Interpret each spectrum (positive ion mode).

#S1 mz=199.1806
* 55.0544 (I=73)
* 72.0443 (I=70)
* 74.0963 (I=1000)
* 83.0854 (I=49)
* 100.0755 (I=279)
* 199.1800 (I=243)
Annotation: Fragment formulas: 100.0755 C5H10NO+, 74.0963 C4H12N+, 55.0544 C4H7+. Likely formula C11H22N2O ([M+H]+, ion C11H23N2O+). Likely class: Organic carbonic acids and derivatives. Confidence 0.96. Elutes at 318 s.
Ranked candidates for C11H22N2O [M+H]+: 3-cyclohexyl-1,1-diethylurea, CCN(CC)C(=O)NC1CCCCC1 (0.20); none of these (0.80)

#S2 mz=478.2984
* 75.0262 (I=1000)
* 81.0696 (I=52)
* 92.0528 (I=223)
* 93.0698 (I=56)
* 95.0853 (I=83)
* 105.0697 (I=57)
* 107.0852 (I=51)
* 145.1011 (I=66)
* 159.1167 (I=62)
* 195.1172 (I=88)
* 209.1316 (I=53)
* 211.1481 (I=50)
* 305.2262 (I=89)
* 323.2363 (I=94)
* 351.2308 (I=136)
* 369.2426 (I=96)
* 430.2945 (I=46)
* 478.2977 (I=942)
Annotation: Fragment formulas: 351.2308 C24H31O2+, 195.1172 C15H15+, 145.1011 C11H13+, 95.0853 C7H11+, 92.0528 C3H10NS+, 75.0262 C3H7S+. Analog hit: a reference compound | CSCCNC1CCC2(C)C(C1)CC(O)C1C2CC(O)C2(C)C(C(C)CCC(=O)O)CCC12 | [M+H]+ | delta -4.0313 | -H4. (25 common, 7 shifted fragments) Likely C27H43NO4S, observed as [M+H]+. Probably four fewer hydrogens (two more double bonds or rings); the site is not known. The formula is firmer than the structure. Elutes at 341 s.

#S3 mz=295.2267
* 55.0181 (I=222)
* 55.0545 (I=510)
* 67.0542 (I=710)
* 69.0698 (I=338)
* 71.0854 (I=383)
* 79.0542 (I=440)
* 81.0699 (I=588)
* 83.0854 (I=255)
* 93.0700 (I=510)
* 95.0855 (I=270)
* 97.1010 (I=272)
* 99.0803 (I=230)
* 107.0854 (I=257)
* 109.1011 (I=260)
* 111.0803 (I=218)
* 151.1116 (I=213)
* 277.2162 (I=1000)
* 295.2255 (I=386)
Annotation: Fragment formulas: 277.2162 C18H29O2+, 67.0542 C5H7+. Ion formula C18H31O3+; adduct and structure open. Confidence 1.00. Elutes at 333 s.

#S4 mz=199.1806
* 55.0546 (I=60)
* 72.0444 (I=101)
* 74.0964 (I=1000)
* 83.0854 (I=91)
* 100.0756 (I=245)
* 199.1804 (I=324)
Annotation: Likely formula C11H22N2O ([M+H]+, ion C11H23N2O+). Likely class: Organic carbonic acids and derivatives. Confidence 0.96. Elutes at 332 s.
Ranked candidates for C11H22N2O [M+H]+: 3-cyclohexyl-1,1-diethylurea, CCN(CC)C(=O)NC1CCCCC1 (0.20); none of these (0.80)

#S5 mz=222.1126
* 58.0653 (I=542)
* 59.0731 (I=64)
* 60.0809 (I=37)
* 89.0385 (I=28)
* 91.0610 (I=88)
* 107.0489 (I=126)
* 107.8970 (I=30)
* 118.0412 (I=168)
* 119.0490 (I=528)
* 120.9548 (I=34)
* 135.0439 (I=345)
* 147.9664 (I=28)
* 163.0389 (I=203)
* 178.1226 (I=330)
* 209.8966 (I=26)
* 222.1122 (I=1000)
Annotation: Peaks explained: 178.1226 C11H16NO+, 163.0389 C9H7O3+, 135.0439 C8H7O2+, 119.0490 C8H7O+, 107.0489 C7H7O+, 58.0653 C3H8N+. Ion formula C12H16NO3+; adduct and structure open. Confidence 1.00. Elutes at 318 s.

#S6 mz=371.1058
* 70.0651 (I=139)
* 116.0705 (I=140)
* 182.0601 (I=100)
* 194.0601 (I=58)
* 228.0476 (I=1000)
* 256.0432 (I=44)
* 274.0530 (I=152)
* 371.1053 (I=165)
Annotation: Peaks explained: 274.0530 C14H12NO3S+, 228.0476 C13H10NOS+. Ion formula C19H19N2O4S+; adduct and structure open. Likely class: Carboxylic acids and derivatives. Confidence 0.97. Elutes at 329 s.

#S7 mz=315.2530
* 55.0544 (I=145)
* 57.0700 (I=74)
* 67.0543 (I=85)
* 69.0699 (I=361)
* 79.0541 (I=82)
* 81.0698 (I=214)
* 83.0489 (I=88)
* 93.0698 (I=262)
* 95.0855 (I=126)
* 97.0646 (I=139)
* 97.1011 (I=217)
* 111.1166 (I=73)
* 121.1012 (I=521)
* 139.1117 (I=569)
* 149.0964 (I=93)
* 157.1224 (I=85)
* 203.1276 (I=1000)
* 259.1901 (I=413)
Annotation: Fragment formulas: 259.1901 C14H27O4+, 203.1276 C10H19O4+, 139.1117 C9H15O+, 121.1012 C9H13+. C18H34O4, seen as [M+H]+. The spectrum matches Dibutyl sebacate, C(=O)(CCCCCCCCC(=O)OCCCC)OCCCC (MSI level 2). Elutes at 317 s.

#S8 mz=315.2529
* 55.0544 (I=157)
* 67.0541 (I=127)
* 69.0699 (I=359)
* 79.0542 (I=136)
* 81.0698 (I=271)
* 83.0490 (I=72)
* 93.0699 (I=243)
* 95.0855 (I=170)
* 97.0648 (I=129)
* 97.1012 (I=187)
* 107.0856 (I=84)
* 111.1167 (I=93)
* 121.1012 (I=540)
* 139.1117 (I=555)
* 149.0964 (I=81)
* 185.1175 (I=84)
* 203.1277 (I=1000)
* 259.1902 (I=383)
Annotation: [M+H]+ of Dibutyl sebacate (C18H34O4); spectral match. CCCCOC(=O)CCCCCCCCC(=O)OCCCC. Elutes at 337 s.

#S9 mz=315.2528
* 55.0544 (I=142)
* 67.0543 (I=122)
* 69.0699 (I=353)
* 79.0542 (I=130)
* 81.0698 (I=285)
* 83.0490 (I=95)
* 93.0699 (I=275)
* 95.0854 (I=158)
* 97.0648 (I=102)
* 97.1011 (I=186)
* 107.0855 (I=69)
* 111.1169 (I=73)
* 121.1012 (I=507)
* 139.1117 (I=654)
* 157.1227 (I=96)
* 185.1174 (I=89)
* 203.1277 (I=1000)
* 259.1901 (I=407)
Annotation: Neutral formula C18H34O4 ([M+H]+); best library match Dibutyl sebacate, SMILES CCCCOC(=O)CCCCCCCCC(=O)OCCCC. (Fatty Acyls). Elutes at 334 s.

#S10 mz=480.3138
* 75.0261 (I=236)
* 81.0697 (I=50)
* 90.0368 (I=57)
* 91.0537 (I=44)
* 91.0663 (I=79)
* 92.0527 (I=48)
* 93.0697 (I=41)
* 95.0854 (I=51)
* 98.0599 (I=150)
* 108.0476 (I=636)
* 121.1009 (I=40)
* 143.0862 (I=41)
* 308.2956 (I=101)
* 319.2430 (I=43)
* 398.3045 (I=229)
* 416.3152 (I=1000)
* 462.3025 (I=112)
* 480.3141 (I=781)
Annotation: Best ion formula, uncertain: C27H46NO4S+. Likely class: Steroids and steroid derivatives. Confidence 0.80. Elutes at 340 s.

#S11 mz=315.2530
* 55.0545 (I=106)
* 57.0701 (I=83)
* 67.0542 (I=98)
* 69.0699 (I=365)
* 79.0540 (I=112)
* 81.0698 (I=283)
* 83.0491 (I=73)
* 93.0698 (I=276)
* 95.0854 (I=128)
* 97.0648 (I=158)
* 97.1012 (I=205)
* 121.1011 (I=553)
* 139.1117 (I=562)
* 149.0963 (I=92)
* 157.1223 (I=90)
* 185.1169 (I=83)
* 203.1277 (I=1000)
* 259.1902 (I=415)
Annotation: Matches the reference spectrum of Dibutyl sebacate. Formula C18H34O4, ion [M+H]+, structure C(CCCCCC(=O)OCCCC)CCC(=O)OCCCC. A positional isomer or stereoisomer could give the same spectrum. Belongs to Fatty Acyls. Elutes at 341 s.

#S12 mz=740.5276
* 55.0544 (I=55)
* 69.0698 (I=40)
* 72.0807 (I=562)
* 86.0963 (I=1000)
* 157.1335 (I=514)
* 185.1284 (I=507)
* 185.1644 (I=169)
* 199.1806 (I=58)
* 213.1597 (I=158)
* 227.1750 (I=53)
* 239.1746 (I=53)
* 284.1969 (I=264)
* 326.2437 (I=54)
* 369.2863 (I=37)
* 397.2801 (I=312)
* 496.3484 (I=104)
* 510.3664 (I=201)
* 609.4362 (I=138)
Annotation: Likely formula C37H69N7O8 ([M+H]+, ion C37H70N7O8+). Likely class: Carboxylic acids and derivatives. Confidence 0.97. Elutes at 317 s.

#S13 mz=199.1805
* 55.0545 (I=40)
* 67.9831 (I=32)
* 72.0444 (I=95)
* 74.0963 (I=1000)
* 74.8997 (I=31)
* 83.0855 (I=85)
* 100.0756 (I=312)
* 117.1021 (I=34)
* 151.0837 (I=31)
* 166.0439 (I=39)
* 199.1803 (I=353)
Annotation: Likely formula C11H22N2O ([M+H]+, ion C11H23N2O+). Likely class: Organic carbonic acids and derivatives. Confidence 0.95. Elutes at 335 s.
Ranked candidates for C11H22N2O [M+H]+: 3-cyclohexyl-1,1-diethylurea, CCN(CC)C(=O)NC1CCCCC1 (0.20); none of these (0.80)

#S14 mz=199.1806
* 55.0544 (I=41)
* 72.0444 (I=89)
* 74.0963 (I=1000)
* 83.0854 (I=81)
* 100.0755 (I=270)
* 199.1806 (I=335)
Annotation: Main product ions: 100.0755 C5H10NO+, 83.0854 C6H11+, 74.0963 C4H12N+, 72.0444 C3H6NO+. Likely formula C11H22N2O ([M+H]+, ion C11H23N2O+). Confidence 0.96. Elutes at 328 s.
Ranked candidates for C11H22N2O [M+H]+: 3-cyclohexyl-1,1-diethylurea, CCN(CC)C(=O)NC1CCCCC1 (0.20); none of these (0.80)

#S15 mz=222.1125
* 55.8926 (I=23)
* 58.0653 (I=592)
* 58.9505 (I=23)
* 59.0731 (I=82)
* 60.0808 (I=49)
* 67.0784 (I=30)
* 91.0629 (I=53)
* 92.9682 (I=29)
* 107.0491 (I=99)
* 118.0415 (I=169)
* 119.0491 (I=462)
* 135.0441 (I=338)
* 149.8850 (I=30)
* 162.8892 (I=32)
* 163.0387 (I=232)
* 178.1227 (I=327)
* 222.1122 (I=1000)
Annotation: Fragments: 178.1227 C11H16NO+, 163.0387 C9H7O3+, 135.0441 C8H7O2+, 119.0491 C8H7O+, 107.0491 C7H7O+, 58.0653 C3H8N+. Ion formula C12H16NO3+; adduct and structure open. Confidence 1.00. Elutes at 334 s.

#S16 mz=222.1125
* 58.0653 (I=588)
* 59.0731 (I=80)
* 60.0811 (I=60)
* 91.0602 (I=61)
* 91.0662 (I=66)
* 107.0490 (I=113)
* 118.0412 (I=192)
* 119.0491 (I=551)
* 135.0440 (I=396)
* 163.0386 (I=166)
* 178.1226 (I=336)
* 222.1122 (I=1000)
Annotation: Ion formula C12H16NO3+; adduct and structure open. Confidence 1.00. Elutes at 330 s.

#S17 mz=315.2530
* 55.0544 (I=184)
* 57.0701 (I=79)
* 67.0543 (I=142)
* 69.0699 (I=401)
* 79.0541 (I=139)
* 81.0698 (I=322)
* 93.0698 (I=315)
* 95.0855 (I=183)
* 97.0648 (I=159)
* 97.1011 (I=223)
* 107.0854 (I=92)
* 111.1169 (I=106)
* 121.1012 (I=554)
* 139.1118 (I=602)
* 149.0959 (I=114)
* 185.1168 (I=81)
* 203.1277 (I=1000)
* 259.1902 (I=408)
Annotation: The precursor loses C4H8 (butene) to 259.1902. Dibutyl sebacate, C18H34O4, [M+H]+, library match (level 2). SMILES CCCCOC(=O)CCCCCCCCC(=O)OCCCC. Belongs to Lipids and lipid-like molecules / Fatty Acyls. Elutes at 331 s.

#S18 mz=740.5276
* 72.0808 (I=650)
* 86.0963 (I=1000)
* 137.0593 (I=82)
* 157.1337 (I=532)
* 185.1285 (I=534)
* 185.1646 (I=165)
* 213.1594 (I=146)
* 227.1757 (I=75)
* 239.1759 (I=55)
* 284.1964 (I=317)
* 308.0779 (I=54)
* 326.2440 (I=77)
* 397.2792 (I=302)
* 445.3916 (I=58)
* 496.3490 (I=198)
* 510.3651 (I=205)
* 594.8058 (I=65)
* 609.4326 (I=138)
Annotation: Fragment formulas: 185.1285 C9H17N2O2+, 86.0963 C5H12N+, 72.0808 C4H10N+. Likely formula C37H69N7O8 ([M+H]+, ion C37H70N7O8+). Confidence 0.96. Elutes at 321 s.

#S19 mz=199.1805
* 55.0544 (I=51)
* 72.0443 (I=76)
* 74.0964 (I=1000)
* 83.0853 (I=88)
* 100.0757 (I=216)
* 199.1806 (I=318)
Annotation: Fragments: 100.0757 C5H10NO+, 83.0853 C6H11+, 74.0964 C4H12N+. Likely formula C11H22N2O ([M+H]+, ion C11H23N2O+). Confidence 0.96. Elutes at 340 s.
Ranked candidates for C11H22N2O [M+H]+: 3-cyclohexyl-1,1-diethylurea, CCN(CC)C(=O)NC1CCCCC1 (0.20); none of these (0.80)

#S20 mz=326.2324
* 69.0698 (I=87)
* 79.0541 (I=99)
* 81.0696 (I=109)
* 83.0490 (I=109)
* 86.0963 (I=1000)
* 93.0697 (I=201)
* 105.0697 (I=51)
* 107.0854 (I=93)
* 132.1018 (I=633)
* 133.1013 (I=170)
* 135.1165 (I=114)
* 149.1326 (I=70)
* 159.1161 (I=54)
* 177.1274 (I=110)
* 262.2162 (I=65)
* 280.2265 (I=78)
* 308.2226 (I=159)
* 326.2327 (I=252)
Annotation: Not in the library, but it fragments like 3-hydroxylauroyl leucine (CCCCCCCCCC(O)CC(=O)NC(CC(C)C)C(=O)O) offset by -4.0313 = -H4. (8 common, 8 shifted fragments) Likely C18H31NO4, observed as [M+H]+. Likely change: four fewer hydrogens (two more double bonds or rings). The link is tentative. Elutes at 341 s.

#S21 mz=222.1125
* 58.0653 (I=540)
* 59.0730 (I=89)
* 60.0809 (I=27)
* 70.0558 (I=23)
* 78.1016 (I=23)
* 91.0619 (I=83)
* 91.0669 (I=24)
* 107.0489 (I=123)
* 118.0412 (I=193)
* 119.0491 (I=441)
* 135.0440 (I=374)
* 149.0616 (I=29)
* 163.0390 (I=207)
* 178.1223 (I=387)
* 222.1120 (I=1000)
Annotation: Ion formula C12H16NO3+; adduct and structure open. Confidence 1.00. Elutes at 338 s.

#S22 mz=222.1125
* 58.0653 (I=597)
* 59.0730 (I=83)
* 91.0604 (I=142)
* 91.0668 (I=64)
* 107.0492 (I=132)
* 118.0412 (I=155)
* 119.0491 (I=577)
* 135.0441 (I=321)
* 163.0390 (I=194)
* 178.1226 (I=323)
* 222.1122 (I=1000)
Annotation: Ion formula C12H16NO3+; adduct and structure open. Confidence 1.00. Elutes at 322 s.

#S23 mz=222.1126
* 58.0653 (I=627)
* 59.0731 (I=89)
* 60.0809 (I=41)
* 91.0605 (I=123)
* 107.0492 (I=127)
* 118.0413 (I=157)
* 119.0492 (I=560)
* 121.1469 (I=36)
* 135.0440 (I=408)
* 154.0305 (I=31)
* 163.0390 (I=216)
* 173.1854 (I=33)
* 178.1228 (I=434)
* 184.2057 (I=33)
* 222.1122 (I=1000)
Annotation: Main product ions: 178.1228 C11H16NO+, 135.0440 C8H7O2+, 119.0492 C8H7O+, 58.0653 C3H8N+. Ion formula C12H16NO3+; adduct and structure open. Confidence 1.00. Elutes at 314 s.

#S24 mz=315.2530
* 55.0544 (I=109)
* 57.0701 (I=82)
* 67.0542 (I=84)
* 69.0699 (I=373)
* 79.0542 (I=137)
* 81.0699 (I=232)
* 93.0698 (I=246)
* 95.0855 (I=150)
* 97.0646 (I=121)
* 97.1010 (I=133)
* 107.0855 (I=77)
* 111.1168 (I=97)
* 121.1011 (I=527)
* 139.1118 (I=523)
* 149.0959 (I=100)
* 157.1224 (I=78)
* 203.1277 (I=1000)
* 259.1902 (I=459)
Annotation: Peaks explained: 203.1277 C10H19O4+, 121.1011 C9H13+. [M+H]+ of Dibutyl sebacate (C18H34O4); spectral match. CCCCOC(=O)CCCCCCCCC(=O)OCCCC. Elutes at 324 s.

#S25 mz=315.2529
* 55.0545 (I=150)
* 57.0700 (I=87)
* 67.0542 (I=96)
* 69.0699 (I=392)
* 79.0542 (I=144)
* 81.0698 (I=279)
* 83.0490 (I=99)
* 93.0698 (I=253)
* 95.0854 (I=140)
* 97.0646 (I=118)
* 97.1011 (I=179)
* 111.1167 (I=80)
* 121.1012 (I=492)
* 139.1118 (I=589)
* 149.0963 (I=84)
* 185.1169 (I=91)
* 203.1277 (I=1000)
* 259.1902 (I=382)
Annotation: Fragments: 203.1277 C10H19O4+, 139.1118 C9H15O+. Neutral formula C18H34O4 ([M+H]+); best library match Dibutyl sebacate, SMILES CCCCOC(=O)CCCCCCCCC(=O)OCCCC. Compound class: Lipids and lipid-like molecules > Fatty Acyls. Elutes at 320 s.

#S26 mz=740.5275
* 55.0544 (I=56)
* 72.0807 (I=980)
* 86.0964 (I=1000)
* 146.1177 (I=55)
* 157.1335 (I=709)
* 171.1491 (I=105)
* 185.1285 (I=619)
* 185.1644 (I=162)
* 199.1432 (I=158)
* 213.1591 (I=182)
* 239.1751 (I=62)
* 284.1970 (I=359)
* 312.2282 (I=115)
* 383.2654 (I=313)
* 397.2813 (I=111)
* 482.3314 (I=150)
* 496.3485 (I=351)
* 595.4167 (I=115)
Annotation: Fragments: 496.3485 C25H46N5O5+, 284.1970 C14H26N3O3+, 185.1285 C9H17N2O2+, 157.1335 C8H17N2O+, 86.0964 C5H12N+, 72.0807 C4H10N+. Likely formula C37H69N7O8 ([M+H]+, ion C37H70N7O8+). Likely class: Polypeptides. Confidence 0.97. Elutes at 331 s.

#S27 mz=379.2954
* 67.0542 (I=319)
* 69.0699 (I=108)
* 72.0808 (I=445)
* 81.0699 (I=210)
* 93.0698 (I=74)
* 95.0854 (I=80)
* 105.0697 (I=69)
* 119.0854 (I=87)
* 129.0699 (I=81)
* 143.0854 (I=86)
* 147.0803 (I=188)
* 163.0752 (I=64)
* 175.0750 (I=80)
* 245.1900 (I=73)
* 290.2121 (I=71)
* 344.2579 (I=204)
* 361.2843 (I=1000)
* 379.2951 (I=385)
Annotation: Likely formula C22H38N2O3 ([M+H]+, ion C22H39N2O3+). Confidence 0.73. Elutes at 332 s.

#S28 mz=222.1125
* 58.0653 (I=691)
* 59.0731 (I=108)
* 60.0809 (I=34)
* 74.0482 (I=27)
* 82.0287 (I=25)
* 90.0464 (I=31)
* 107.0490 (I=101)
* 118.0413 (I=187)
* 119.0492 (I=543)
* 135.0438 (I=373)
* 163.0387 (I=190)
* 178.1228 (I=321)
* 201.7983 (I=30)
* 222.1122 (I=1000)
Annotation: Peaks explained: 135.0438 C8H7O2+, 119.0492 C8H7O+, 58.0653 C3H8N+. Ion formula C12H16NO3+; adduct and structure open. Confidence 1.00. Elutes at 326 s.

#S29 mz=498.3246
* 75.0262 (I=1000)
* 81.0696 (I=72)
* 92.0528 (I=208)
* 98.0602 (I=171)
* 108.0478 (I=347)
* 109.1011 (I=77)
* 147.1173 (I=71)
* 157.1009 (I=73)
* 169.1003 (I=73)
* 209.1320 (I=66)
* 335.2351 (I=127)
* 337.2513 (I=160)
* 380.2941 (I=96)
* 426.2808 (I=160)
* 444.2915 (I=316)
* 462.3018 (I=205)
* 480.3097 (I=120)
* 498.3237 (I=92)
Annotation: Likely formula C27H47NO5S ([M+H]+, ion C27H48NO5S+). Likely class: Steroids and steroid derivatives. Confidence 0.94. Elutes at 337 s.
Ranked candidates for C27H47NO5S [M+H]+: CSCCNC(=O)CCC(C)C1CCC2C3C(O)C(O)C4CC(O)CCC4(C)C3CC(O)C12C (in silico) (0.16); CSCCNC(=O)CCC(CO)C1CCC2C3C(O)CC4CC(O)CCC4(C)C3CC(O)C12C (in silico) (0.04); none of these (0.80)

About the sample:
Species: Mus musculus
MS platform: Q Exactive
Preparation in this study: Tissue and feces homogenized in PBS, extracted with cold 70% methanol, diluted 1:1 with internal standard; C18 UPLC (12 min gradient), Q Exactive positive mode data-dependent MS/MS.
Genotype: Baat knockout
Material: feces
Extract: 70% methanol
Study: BAAT knockout mouse metabolome
